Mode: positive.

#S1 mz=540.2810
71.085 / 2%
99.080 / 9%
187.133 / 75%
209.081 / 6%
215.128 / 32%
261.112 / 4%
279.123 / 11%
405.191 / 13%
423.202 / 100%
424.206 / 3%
Composition C27H42NO10+; not identified further. Likely class: Benzodioxoles. RT = 3.7 min.
Fragment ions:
279.123 = C15H19O5+
215.128 = C11H19O4+
209.081 = C11H13O4+
187.133 = C10H19O3+
99.080 = C6H11O+

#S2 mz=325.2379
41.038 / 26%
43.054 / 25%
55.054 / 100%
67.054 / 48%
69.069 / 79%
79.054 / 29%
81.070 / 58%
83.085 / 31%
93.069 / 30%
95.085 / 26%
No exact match. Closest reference: MG 16:1 ([M+H-H2O]+ 311.2581), shifted by +13.9793 (+O -H2). Ion formula C19H33O4+. Most simply CH2 oxidized to a carbonyl, position undetermined. The scaffold is a hypothesis. RT = 3.8 min.
Fragment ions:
95.085 = C7H11+
93.069 = C7H9+
83.085 = C6H11+
81.070 = C6H9+
79.054 = C6H7+
69.069 = C5H9+
67.054 = C5H7+
55.054 = C4H7+

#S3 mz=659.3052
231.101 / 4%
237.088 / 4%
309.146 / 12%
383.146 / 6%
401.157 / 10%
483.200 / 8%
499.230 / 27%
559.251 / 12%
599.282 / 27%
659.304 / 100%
C33H48NaO12+; most likely C33H48O12 as [M+Na]+. No structure assigned. Likely class: Carboxylic acids and derivatives. RT = 3.8 min.
Candidates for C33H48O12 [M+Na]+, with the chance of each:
CC=C(C)C(=O)OC1C(C)=C2C(C1OC(=O)CCCCCCC)C(C)(OC(C)=O)CC(OC(=O)CC)C1(O)C2OC(=O)C1(C)O 7%
CC=C(C)C(=O)OC1C(C)=C2C(C1OC(=O)CCCCC)C(C)(OC(C)=O)CC(OC(=O)C(C)CC)C1(O)C2OC(=O)C1(C)O (in silico) 7%
CC=C(C)C(=O)OC1C(C)=C2C(C1OC(=O)CCCCC)C(C)(OC(C)=O)CC(OC(=O)CCC)C1(O)C2OC2OCOC21C 4%
other 82%
Fragment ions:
659.304 = C33H48NaO12+ (precursor)
483.200 = C25H32NaO8+
237.088 = C14H14NaO2+
231.101 = C14H15O3+

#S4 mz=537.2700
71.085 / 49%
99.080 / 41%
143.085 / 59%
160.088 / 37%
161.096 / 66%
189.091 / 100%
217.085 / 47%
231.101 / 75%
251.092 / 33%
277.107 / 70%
C28H41O10+; most likely C28H40O10 as [M+H]+. No structure assigned. RT = 3.8 min.
Fragment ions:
277.107 = C15H17O5+
251.092 = C13H15O5+
231.101 = C14H15O3+
217.085 = C13H13O3+
189.091 = C12H13O2+
161.096 = C11H13O+
160.088 = C11H12O+•
143.085 = C11H11+
99.080 = C6H11O+
71.085 = C5H11+

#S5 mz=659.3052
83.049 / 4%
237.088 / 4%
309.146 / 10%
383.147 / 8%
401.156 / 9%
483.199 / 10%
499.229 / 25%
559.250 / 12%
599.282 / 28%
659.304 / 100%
C33H48NaO12+; most likely C33H48O12 as [M+Na]+. No structure assigned. Likely class: Carboxylic acids and derivatives. RT = 3.8 min.
Candidates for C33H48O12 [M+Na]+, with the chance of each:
CC=C(C)C(=O)OC1C(C)=C2C(C1OC(=O)CCCCCCC)C(C)(OC(C)=O)CC(OC(=O)CC)C1(O)C2OC(=O)C1(C)O 7%
CC=C(C)C(=O)OC1C(C)=C2C(C1OC(=O)CCCCC)C(C)(OC(C)=O)CC(OC(=O)C(C)CC)C1(O)C2OC(=O)C1(C)O (in silico) 7%
CC=C(C)C(=O)OC1C(C)=C2C(C1OC(=O)CCCCC)C(C)(OC(C)=O)CC(OC(=O)CCC)C1(O)C2OC2OCOC21C 4%
other 82%
Fragment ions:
659.304 = C33H48NaO12+ (precursor)
599.282 = C31H44NaO10+ loss of C2H4O2
483.199 = C25H32NaO8+
237.088 = C14H14NaO2+
83.049 = C5H7O+

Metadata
Organism: Thapsia garganica
Preparation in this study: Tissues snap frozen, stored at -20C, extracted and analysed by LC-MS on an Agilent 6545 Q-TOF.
Project: Thapsia Chemical Defense
MassIVE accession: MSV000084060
